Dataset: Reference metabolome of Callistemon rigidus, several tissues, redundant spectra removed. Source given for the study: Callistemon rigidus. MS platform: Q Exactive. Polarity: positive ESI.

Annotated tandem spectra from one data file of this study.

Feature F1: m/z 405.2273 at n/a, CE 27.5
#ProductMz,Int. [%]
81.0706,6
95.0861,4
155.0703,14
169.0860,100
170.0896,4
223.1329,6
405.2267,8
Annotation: C23H33O6+; most likely C23H32O6 as [M+H]+. No structure assigned.
Peak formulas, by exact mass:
- 405.2267 C23H33O6+ precursor
- 223.1329 C13H19O3+
- 169.0860 C9H13O3+
- 155.0703 C8H11O3+
- 95.0861 C7H11+
- 81.0706 C6H9+

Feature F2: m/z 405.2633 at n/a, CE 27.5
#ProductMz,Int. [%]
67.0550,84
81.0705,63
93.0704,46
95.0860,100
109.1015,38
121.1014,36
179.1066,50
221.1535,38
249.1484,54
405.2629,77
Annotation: Composition C24H37O5+; not identified further.
Peak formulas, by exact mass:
- 405.2629 C24H37O5+ precursor
- 249.1484 C15H21O3+
- 221.1535 C14H21O2+
- 179.1066 C11H15O2+
- 121.1014 C9H13+
- 109.1015 C8H13+
- 95.0860 C7H11+
- 93.0704 C7H9+
- 81.0705 C6H9+
- 67.0550 C5H7+

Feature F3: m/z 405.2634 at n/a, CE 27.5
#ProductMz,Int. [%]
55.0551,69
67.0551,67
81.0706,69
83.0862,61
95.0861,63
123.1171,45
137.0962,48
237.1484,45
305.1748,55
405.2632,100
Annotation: Composition C24H37O5+; not identified further.
Peak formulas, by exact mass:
- 405.2632 C24H37O5+ precursor
- 305.1748 C18H25O4+
- 237.1484 C14H21O3+
- 137.0962 C9H13O+
- 123.1171 C9H15+
- 95.0861 C7H11+
- 83.0862 C6H11+
- 81.0706 C6H9+
- 67.0551 C5H7+
- 55.0551 C4H7+

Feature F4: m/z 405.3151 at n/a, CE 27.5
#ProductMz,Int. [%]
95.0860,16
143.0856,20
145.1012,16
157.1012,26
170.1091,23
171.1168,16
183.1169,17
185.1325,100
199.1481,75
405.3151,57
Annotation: Tentative composition C29H41O+.
Peak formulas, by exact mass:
- 405.3151 C29H41O+ precursor
- 199.1481 C15H19+
- 185.1325 C14H17+
- 183.1169 C14H15+
- 171.1168 C13H15+
- 170.1091 C13H14+•
- 157.1012 C12H13+
- 145.1012 C11H13+
- 143.0856 C11H11+
- 95.0860 C7H11+

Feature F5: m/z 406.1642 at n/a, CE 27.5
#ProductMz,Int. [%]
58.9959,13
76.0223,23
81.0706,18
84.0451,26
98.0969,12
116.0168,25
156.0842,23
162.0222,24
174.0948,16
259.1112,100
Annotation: C16H28N3O7S+; most likely C16H27N3O7S as [M+H]+. No structure assigned. Likely class: Carboxylic acids and derivatives.
Candidates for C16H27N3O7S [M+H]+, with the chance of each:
- CCCC(CC=O)SCC(NC(=O)CCC(N)C(=O)O)C(=O)NCC(=O)O, p=30%
- something else, p=70%
Peak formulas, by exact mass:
- 259.1112 C11H19N2O3S+
- 174.0948 C8H16NOS+
- 162.0222 C5H8NO3S+
- 156.0842 C8H14NS+
- 116.0168 C4H6NOS+
- 98.0969 C6H12N+
- 84.0451 C4H6NO+
- 81.0706 C6H9+
- 76.0223 C2H6NS+
- 58.9959 C2H3S+

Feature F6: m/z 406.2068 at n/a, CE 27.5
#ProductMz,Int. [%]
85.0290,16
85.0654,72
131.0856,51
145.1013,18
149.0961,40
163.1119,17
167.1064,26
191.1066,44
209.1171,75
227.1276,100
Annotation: 12:4+3O fatty acyl hexoside, C18H28O9, [M+NH4]+, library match (level 2). SMILES O=C(O)CC1CCC(=O)C1CC=CCCOC1OC(CO)C(O)C(O)C1O Isomers are not excluded.
Peak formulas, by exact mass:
- 227.1276 C12H19O4+
- 209.1171 C12H17O3+
- 191.1066 C12H15O2+
- 167.1064 C10H15O2+
- 163.1119 C11H15O+
- 149.0961 C10H13O+
- 145.1013 C11H13+
- 131.0856 C10H11+
- 85.0654 C5H9O+
- 85.0290 C4H5O2+

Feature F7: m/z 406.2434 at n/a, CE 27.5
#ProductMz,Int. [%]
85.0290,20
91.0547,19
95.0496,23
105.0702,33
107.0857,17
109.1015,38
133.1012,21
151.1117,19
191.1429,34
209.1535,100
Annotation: [M+NH4]+ of C19H32O8; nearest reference CC(=O)CCC1=C(C)C(OC2OC(CO)C(O)C(O)C2O)C(O)CC1(C)C, or a close isomer.
Peak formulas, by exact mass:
- 209.1535 C13H21O2+
- 191.1429 C13H19O+
- 151.1117 C10H15O+
- 133.1012 C10H13+
- 109.1015 C8H13+
- 107.0857 C8H11+
- 105.0702 C8H9+
- 95.0496 C6H7O+
- 91.0547 C7H7+
- 85.0290 C4H5O2+

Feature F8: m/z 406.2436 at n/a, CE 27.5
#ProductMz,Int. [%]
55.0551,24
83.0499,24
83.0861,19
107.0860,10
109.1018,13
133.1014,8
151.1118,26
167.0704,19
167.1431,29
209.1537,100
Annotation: C19H36NO8+; most likely C19H32O8 as [M+NH4]+. No structure assigned.
Peak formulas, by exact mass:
- 209.1537 C13H21O2+
- 167.1431 C11H19O+
- 167.0704 C9H11O3+
- 151.1118 C10H15O+
- 133.1014 C10H13+
- 109.1018 C8H13+
- 107.0860 C8H11+
- 83.0861 C6H11+
- 83.0499 C5H7O+
- 55.0551 C4H7+

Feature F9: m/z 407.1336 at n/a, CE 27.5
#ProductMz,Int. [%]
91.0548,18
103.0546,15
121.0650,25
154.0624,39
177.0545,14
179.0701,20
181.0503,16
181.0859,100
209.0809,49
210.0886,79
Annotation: Ion C20H23O9+; neutral C20H22O9, RDBE 10; structure open.
Peak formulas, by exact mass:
- 210.0886 C11H14O4+•
- 209.0809 C11H13O4+
- 181.0859 C10H13O3+
- 181.0503 C9H9O4+
- 179.0701 C10H11O3+
- 177.0545 C10H9O3+
- 154.0624 C8H10O3+•
- 121.0650 C8H9O+
- 103.0546 C8H7+
- 91.0548 C7H7+

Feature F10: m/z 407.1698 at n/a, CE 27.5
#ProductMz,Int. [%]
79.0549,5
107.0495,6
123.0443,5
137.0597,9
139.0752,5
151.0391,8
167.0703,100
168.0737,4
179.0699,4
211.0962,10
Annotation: C21H27O8+; most likely C21H26O8 as [M+H]+. No structure assigned.
Peak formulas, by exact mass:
- 211.0962 C11H15O4+
- 179.0699 C10H11O3+
- 167.0703 C9H11O3+
- 151.0391 C8H7O3+
- 139.0752 C8H11O2+
- 137.0597 C8H9O2+
- 123.0443 C7H7O2+
- 107.0495 C7H7O+
- 79.0549 C6H7+

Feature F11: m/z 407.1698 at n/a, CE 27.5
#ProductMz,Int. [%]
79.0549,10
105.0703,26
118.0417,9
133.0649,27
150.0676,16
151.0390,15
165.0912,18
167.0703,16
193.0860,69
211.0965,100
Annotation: C21H27O8+; most likely C21H26O8 as [M+H]+. No structure assigned.
Peak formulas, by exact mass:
- 211.0965 C11H15O4+
- 193.0860 C11H13O3+
- 167.0703 C9H11O3+
- 165.0912 C10H13O2+
- 151.0390 C8H7O3+
- 150.0676 C9H10O2+•
- 133.0649 C9H9O+
- 105.0703 C8H9+
- 79.0549 C6H7+

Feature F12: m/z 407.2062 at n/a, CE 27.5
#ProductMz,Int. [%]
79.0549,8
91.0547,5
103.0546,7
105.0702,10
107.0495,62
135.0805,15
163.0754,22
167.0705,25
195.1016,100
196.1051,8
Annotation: C22H31O7+; most likely C22H30O7 as [M+H]+. No structure assigned.
Candidates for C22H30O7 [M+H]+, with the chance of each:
- CCCc1cc(OC)c(OC(CO)Cc2cc(OC)c(O)c(OC)c2)c(OC)c1, p=7%
- COc1cc(CC(C)Oc2c(OC)cc(CC(C)O)cc2OC)cc(OC)c1O (in silico), p=5%
- something else, p=88%
Peak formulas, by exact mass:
- 195.1016 C11H15O3+
- 167.0705 C9H11O3+
- 163.0754 C10H11O2+
- 135.0805 C9H11O+
- 107.0495 C7H7O+
- 105.0702 C8H9+
- 103.0546 C8H7+
- 91.0547 C7H7+
- 79.0549 C6H7+

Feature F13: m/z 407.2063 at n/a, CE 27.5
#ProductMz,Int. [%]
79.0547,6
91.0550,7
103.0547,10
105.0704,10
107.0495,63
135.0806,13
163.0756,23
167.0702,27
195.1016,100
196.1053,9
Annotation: C22H31O7+; most likely C22H30O7 as [M+H]+. No structure assigned.
Candidates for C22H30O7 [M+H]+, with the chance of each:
- CCCc1cc(OC)c(OC(CO)Cc2cc(OC)c(O)c(OC)c2)c(OC)c1, p=7%
- COc1cc(CC(C)Oc2c(OC)cc(CC(C)O)cc2OC)cc(OC)c1O (in silico), p=5%
- something else, p=88%
Peak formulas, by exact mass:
- 195.1016 C11H15O3+
- 167.0702 C9H11O3+
- 163.0756 C10H11O2+
- 135.0806 C9H11O+
- 107.0495 C7H7O+
- 105.0704 C8H9+
- 103.0547 C8H7+
- 91.0550 C7H7+
- 79.0547 C6H7+

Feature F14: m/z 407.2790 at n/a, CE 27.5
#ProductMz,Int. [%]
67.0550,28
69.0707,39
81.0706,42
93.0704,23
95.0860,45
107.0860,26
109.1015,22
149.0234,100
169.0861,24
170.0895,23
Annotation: Composition C24H39O5+; not identified further.
Peak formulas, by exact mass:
- 169.0861 C9H13O3+
- 149.0234 C8H5O3+
- 109.1015 C8H13+
- 107.0860 C8H11+
- 95.0860 C7H11+
- 93.0704 C7H9+
- 81.0706 C6H9+
- 69.0707 C5H9+
- 67.0550 C5H7+

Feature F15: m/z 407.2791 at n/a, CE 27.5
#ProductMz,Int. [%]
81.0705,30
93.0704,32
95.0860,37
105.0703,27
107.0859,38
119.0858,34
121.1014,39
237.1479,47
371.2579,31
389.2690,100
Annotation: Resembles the [M+H-H2O]+ spectrum of Deoxycholic acid (CC(CCC(=O)O)C1CCC2C3CCC4CC(O)CCC4(C)C3CC(O)C12C, m/z 375.2894); the precursor differs by +O2. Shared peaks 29, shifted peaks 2. Ion formula C24H39O5+. The scaffold is a hypothesis.
Peak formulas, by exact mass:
- 389.2690 C24H37O4+
- 371.2579 C24H35O3+
- 121.1014 C9H13+
- 119.0858 C9H11+
- 107.0859 C8H11+
- 105.0703 C8H9+
- 95.0860 C7H11+
- 93.0704 C7H9+
- 81.0705 C6H9+

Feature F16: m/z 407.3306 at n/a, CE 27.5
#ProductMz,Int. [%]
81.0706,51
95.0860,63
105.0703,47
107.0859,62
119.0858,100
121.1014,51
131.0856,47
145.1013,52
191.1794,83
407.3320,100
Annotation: Composition C29H43O+; not identified further.
Peak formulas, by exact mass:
- 407.3320 C29H43O+ precursor
- 191.1794 C14H23+
- 145.1013 C11H13+
- 131.0856 C10H11+
- 121.1014 C9H13+
- 119.0858 C9H11+
- 107.0859 C8H11+
- 105.0703 C8H9+
- 95.0860 C7H11+
- 81.0706 C6H9+

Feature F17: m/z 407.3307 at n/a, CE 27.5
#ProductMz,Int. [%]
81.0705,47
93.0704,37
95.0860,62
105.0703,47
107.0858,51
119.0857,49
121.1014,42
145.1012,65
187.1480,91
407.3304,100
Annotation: Composition C29H43O+; not identified further.
Peak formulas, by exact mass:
- 407.3304 C29H43O+ precursor
- 187.1480 C14H19+
- 145.1012 C11H13+
- 121.1014 C9H13+
- 119.0857 C9H11+
- 107.0858 C8H11+
- 105.0703 C8H9+
- 95.0860 C7H11+
- 93.0704 C7H9+
- 81.0705 C6H9+

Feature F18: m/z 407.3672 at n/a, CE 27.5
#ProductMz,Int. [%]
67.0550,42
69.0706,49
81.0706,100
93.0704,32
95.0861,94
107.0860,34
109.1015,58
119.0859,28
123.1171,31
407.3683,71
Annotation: Composition C30H47+; not identified further.
Peak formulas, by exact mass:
- 407.3683 C30H47+ precursor
- 123.1171 C9H15+
- 119.0859 C9H11+
- 109.1015 C8H13+
- 107.0860 C8H11+
- 95.0861 C7H11+
- 93.0704 C7H9+
- 81.0706 C6H9+
- 69.0706 C5H9+
- 67.0550 C5H7+

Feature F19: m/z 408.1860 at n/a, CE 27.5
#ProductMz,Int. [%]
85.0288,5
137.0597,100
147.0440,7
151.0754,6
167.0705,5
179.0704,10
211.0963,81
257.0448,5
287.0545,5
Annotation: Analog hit: oleoside dimethyl ester | CC=C1C(OC2OC(CO)C(O)C(O)C2O)OC=C(C(=O)OC)C1CC(=O)OC | [M+NH4]+ | delta -27.9949 | -CO. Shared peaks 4, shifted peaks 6. Formula C17H26O10, [M+NH4]+. The link is tentative.
Peak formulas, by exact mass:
- 211.0963 C11H15O4+
- 179.0704 C10H11O3+
- 151.0754 C9H11O2+
- 137.0597 C8H9O2+
- 85.0288 C4H5O2+

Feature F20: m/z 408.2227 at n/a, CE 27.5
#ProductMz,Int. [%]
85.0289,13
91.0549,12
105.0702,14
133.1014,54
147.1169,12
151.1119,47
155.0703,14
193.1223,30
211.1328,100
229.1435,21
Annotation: C18H34NO9+; most likely C18H30O9 as [M+NH4]+. No structure assigned.
Candidates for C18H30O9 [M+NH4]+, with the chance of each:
- 11-hydroxy-9,10-dihydrojasmonic acid 11-glucoside, CC(CCCC1C(=O)CCC1CC(=O)O)OC1OC(CO)C(O)C(O)C1O, p=15%
- something else, p=85%
Peak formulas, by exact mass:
- 229.1435 C12H21O4+
- 211.1328 C12H19O3+
- 193.1223 C12H17O2+
- 155.0703 C8H11O3+
- 151.1119 C10H15O+
- 147.1169 C11H15+
- 133.1014 C10H13+
- 105.0702 C8H9+
- 91.0549 C7H7+
- 85.0289 C4H5O2+
